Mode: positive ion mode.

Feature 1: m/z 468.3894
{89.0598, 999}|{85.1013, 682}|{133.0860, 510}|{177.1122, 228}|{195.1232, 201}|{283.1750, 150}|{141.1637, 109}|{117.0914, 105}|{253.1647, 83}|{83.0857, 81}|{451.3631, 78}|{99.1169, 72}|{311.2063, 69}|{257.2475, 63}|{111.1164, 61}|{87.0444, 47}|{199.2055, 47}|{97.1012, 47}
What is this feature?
Likely formula C24H50O7 ([M+NH4]+, ion C24H54NO7+). Class: Organooxygen compounds. Eluted at 652 s.
Chance of each structure for C24H50O7 [M+NH4]+: CCCCCCCCCCOCC(C)OCC(C)OCCOCCOCCOCCO (in silico) (0.15) | other (0.85)
Peak formulas, by exact mass: 83.0857 = C6H11+ | 85.1013 = C6H13+ | 87.0444 = C4H7O2+ | 97.1012 = C7H13+ | 99.1169 = C7H15+ | 111.1164 = C8H15+ | 117.0914 = C6H13O2+ | 141.1637 = C10H21+ | 195.1232 = C8H19O5+ | 199.2055 = C13H27O+ | 253.1647 = C11H25O6+ | 257.2475 = C16H33O2+ | 283.1750 = C12H27O7+ | 311.2063 = C14H31O7+ | 451.3631 = C24H51O7+ (loss of NH3)

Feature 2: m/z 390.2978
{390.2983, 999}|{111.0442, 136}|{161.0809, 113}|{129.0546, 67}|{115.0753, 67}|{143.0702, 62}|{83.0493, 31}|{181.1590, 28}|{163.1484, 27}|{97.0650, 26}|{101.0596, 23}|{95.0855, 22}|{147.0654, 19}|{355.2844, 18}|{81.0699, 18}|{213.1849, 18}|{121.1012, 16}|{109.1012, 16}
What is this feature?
The ion is C22H41NNaO3+. Another ion of the same compound would help confirm this. Eluted at 648 s.
Peak formulas, by exact mass: 81.0699 = C6H9+ | 83.0493 = C5H7O+ | 95.0855 = C7H11+ | 97.0650 = C6H9O+ | 101.0596 = C5H9O2+ | 109.1012 = C8H13+ | 111.0442 = C6H7O2+ | 115.0753 = C6H11O2+ | 121.1012 = C9H13+ | 129.0546 = C6H9O3+ | 143.0702 = C7H11O3+ | 163.1484 = C12H19+ | 181.1590 = C12H21O+ | 213.1849 = C13H25O2+ | 390.2983 = C22H41NNaO3+ precursor

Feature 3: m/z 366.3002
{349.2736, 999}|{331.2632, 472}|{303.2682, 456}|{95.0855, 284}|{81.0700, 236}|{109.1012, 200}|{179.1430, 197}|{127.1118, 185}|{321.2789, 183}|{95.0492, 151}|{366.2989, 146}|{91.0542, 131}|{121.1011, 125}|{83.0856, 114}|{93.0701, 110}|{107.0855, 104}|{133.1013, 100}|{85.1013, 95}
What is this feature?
The ion is C22H40NO3+. Eluted at 635 s.
Peak formulas, by exact mass: 81.0700 = C6H9+ | 83.0856 = C6H11+ | 85.1013 = C6H13+ | 91.0542 = C7H7+ | 93.0701 = C7H9+ | 95.0492 = C6H7O+ | 95.0855 = C7H11+ | 107.0855 = C8H11+ | 109.1012 = C8H13+ | 121.1011 = C9H13+ | 127.1118 = C8H15O+ | 133.1013 = C10H13+ | 179.1430 = C12H19O+ | 303.2682 = C21H35O+ (loss of CH5NO2) | 321.2789 = C21H37O2+ (loss of CH3NO) | 331.2632 = C22H35O2+ (loss of H2O + NH3) | 349.2736 = C22H37O3+ (loss of NH3) | 366.2989 = C22H40NO3+ precursor

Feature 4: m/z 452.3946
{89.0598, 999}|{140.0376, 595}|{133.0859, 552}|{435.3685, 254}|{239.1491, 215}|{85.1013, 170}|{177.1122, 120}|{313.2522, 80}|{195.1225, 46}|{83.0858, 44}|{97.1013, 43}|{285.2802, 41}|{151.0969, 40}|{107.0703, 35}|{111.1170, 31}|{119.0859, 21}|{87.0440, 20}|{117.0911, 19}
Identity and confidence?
Likely formula C24H50O6 ([M+NH4]+, ion C24H54NO6+). Class: Organooxygen compounds. Eluted at 682 s.
Chance of each structure for C24H50O6 [M+NH4]+: CCCCCCCCCCCCCCOCCOCCOCCOCCOCCO (0.46) | other (0.54)
Peak formulas, by exact mass: 83.0858 = C6H11+ | 85.1013 = C6H13+ | 97.1013 = C7H13+ | 151.0969 = C6H15O4+ | 195.1225 = C8H19O5+ | 239.1491 = C10H23O6+ | 435.3685 = C24H51O6+ (loss of NH3)

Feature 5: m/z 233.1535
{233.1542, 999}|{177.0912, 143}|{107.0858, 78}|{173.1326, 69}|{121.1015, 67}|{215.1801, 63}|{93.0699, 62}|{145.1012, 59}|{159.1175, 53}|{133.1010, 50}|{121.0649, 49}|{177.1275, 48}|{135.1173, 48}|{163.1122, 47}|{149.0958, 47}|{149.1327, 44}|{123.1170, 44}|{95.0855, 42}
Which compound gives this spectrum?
The ion is C15H21O2+. Eluted at 637 s.
Peak formulas, by exact mass: 93.0699 = C7H9+ | 95.0855 = C7H11+ | 107.0858 = C8H11+ | 121.0649 = C8H9O+ | 121.1015 = C9H13+ | 123.1170 = C9H15+ | 133.1010 = C10H13+ | 135.1173 = C10H15+ (loss of C5H6O2) | 145.1012 = C11H13+ (loss of C4H8O2) | 149.0958 = C10H13O+ (loss of C5H8O) | 149.1327 = C11H17+ (loss of C4H4O2) | 159.1175 = C12H15+ (loss of C3H6O2) | 163.1122 = C11H15O+ (loss of C4H6O) | 173.1326 = C13H17+ (loss of C2H4O2) | 177.0912 = C11H13O2+ (loss of C4H8) | 177.1275 = C12H17O+ (loss of C3H4O) | 233.1542 = C15H21O2+ precursor

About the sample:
Source given for the study: environmental samples
Instrument: Q Exactive
Preparation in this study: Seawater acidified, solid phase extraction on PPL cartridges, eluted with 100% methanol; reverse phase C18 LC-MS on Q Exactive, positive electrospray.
Sample metadata: material: dissolved organic matter from seawater (PPL extract); latitude and longitude as deposited: 18.50 N, 108.50 W; extract: solid phase extraction (PPL), methanol; method: C18 reverse phase, Q Exactive, positive ESI; setting: AMZ
Dataset: Lab ETNP 2017 and 2018
